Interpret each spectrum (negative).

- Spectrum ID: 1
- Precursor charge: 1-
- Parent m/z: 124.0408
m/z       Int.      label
66.0351   537       C4H4N- (C2H2O2 lost)
94.0305   999       C5H4NO- (CH2O lost)
96.0460   392       C5H6NO- (CO lost)
124.0408  829       C6H6NO2- (precursor)
Interpretation: Composition C6H6NO2-; not identified further. Likely class: Organooxygen compounds. RT 1.0 min. Collision energy 40.

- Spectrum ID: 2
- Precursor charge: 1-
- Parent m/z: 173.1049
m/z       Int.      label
131.0830  999       C5H11N2O2- (CH2N2 lost)
154.9477  69
173.1043  49        C6H13N4O2- (precursor)
Interpretation: Composition C6H13N4O2-; not identified further. Likely class: Carboxylic acids and derivatives. RT 1.6 min. Collision energy 40.

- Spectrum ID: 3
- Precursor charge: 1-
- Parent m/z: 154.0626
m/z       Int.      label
64.9893   44
67.0305   68        C3H3N2- (C3H5NO2 lost)
72.0092   80        C2H2NO2- (C4H6N2 lost)
80.0383   104       C4H4N2-•
81.0461   118       C4H5N2- from *Cc1c[nH]cn1
93.0461   694       C5H5N2- (CH3NO2 lost)
98.9438   37
108.0573  43        C5H6N3- (CH2O2 lost)
109.0409  48        C5H5N2O- (CH3NO lost)
110.0724  152       C5H8N3- (CO2 lost)
112.0525  39
136.0517  49        C6H6N3O- (H2O lost)
137.0363  411       C6H5N2O2- (NH3 lost)
154.0626  999       C6H8N3O2- (precursor)
Interpretation: [M-H]- of histidine (C6H9N3O2); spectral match. c1(CC(N)C(=O)O)c[nH]cn1. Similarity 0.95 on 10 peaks. RT 1.7 min. Collision energy 40.

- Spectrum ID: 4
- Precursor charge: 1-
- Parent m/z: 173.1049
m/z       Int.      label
131.0830  999       C5H11N2O2- (CH2N2 lost)
154.9481  101
173.1035  54        C6H13N4O2- (precursor)
Interpretation: Likely formula C6H14N4O2 ([M-H]-, ion C6H13N4O2-). Likely class: Carboxylic acids and derivatives. RT 1.8 min. Collision energy 40.
Possible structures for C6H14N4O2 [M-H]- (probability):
Arginine, NC(N)=NCCCC(N)C(=O)O (0.44)
3-amino-5-(diaminomethylideneamino)pentanoic acid, N=C(N)NCCC(N)CC(=O)O (0.04)
2-amino-4-[carbamimidoyl(methyl)amino]butanoic acid, CN(CCC(N)C(=O)O)C(=N)N (0.03)
other (0.49)

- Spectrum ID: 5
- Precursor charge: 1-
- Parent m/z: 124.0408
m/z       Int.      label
66.0351   398       C4H4N- (C2H2O2 lost)
79.9576   670
80.9741   229
94.0303   999       C5H4NO- (CH2O lost)
106.1234  162
124.0409  533       C6H6NO2- (precursor)
Interpretation: Composition C6H6NO2-; not identified further. Likely class: Organooxygen compounds. RT 1.7 min. Collision energy 40.

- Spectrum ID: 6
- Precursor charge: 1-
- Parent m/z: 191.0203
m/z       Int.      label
59.0140   999       C2H3O2- (C4H4O5 lost)
71.0140   139       C3H3O2- (C3H4O5 lost)
85.0295   370       C4H5O2- (C2H2O5 lost)
87.0089   201       C3H3O3- (C3H4O4 lost)
117.0368  735
146.0301  150
148.9391  288
171.2037  163
Interpretation: Composition C6H7O7-; not identified further. RT 1.3 min. Collision energy 40.

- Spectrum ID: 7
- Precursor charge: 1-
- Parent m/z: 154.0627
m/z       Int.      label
67.0304   69        C3H3N2- (C3H5NO2 lost)
72.0092   116       C2H2NO2- (C4H6N2 lost)
80.0384   103       C4H4N2-•
81.0462   117       C4H5N2- from *Cc1c[nH]cn1
93.0461   808       C5H5N2- (CH3NO2 lost)
108.0571  109       C5H6N3- (CH2O2 lost)
109.0412  39        C5H5N2O- (CH3NO lost)
110.0729  189       C5H8N3- (CO2 lost)
136.0513  58        C6H6N3O- (H2O lost)
137.0360  439       C6H5N2O2- (NH3 lost)
154.0628  999       C6H8N3O2- (precursor)
Interpretation: histidine, C6H9N3O2, [M-H]-, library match (level 2). SMILES NC(Cc1c[nH]cn1)C(=O)O A positional isomer or stereoisomer could give the same spectrum. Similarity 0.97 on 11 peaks. RT 1.5 min. Collision energy 40.

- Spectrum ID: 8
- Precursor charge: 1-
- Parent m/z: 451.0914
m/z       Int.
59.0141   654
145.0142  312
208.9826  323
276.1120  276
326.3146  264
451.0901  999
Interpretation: Unknown. RT 1.6 min. Collision energy 40.

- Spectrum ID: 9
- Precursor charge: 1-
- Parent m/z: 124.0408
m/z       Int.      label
51.9044   260
66.0349   699       C4H4N- (C2H2O2 lost)
79.9574   507
94.0300   999       C5H4NO- (CH2O lost)
124.0406  896       C6H6NO2- (precursor)
Interpretation: Composition C6H6NO2-; not identified further. Likely class: Organooxygen compounds. RT 1.8 min. Collision energy 40.

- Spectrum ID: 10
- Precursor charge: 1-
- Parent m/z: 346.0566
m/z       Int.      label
78.9593   999       O3P-
84.1089   54
96.9698   212       H2O4P-
101.1390  60
131.9880  62
149.1290  68
251.8237  64
266.8376  61
346.0570  293       C10H13N5O7P- (precursor)
Interpretation: Likely formula C10H14N5O7P ([M-H]-, ion C10H13N5O7P-). RT 1.6 min. Collision energy 40.
Possible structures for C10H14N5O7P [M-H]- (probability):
2'-Deoxyguanosine 5'-monophosphate, Nc1nc(O)c2ncn(C3CC(O)C(COP(=O)(O)O)O3)c2n1 (0.30)
adenosine 5'-monophosphate, Nc1ncnc2c1ncn2C1OC(COP(=O)(O)O)C(O)C1O (0.09)
Zidovudine monophosphate, Cc1cn(C2CC(N=[N+]=[N-])C(COP(=O)(O)O)O2)c(=O)nc1O (0.07)
other (0.54)

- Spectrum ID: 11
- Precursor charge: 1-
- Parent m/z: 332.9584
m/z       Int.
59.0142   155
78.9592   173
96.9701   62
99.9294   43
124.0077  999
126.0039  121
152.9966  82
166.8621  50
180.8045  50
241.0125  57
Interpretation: No confident match or formula. RT 1.3 min. Collision energy 40.

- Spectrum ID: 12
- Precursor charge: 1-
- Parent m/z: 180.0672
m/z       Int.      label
72.0094   370       C2H2NO2- (C7H8O lost)
74.0249   42        C2H4NO2- glycinate
93.0348   293       C6H5O- from *c1ccc(O)cc1
119.0506  758       C8H7O- (CH3NO2 lost)
163.0407  888       C9H7O3- (NH3 lost)
180.0670  999       C9H10NO3- (precursor)
Interpretation: Tyrosine, C9H11NO3, [M-H]-, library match (level 2). SMILES NC(Cc1ccc(O)cc1)C(=O)O Regioisomers cannot be ruled out by MS2. (Carboxylic acids and derivatives). RT 1.8 min. Collision energy 40.

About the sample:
Organism: Mus musculus
Instrument: Thermo Q Exactive HF hybrid Orbitrap
Preparation in this study: Cortex ground in liquid nitrogen, extracted with 80% methanol, diluted to 53% methanol, centrifuged. Reversed-phase UHPLC (Hypersil GOLD aQ) on Q Exactive HF, positive and negative modes; Compound Discoverer 3.1.
Material: anterior cingulate cortex
Genotype: FMR1 knockout
Run details: treatment: KO; chromatography: Reversed phase; Thermo Hypersil GOLD aQ (100 x 2.1mm,1.9um); sample source: Anterior Cingulate Cortex
Study: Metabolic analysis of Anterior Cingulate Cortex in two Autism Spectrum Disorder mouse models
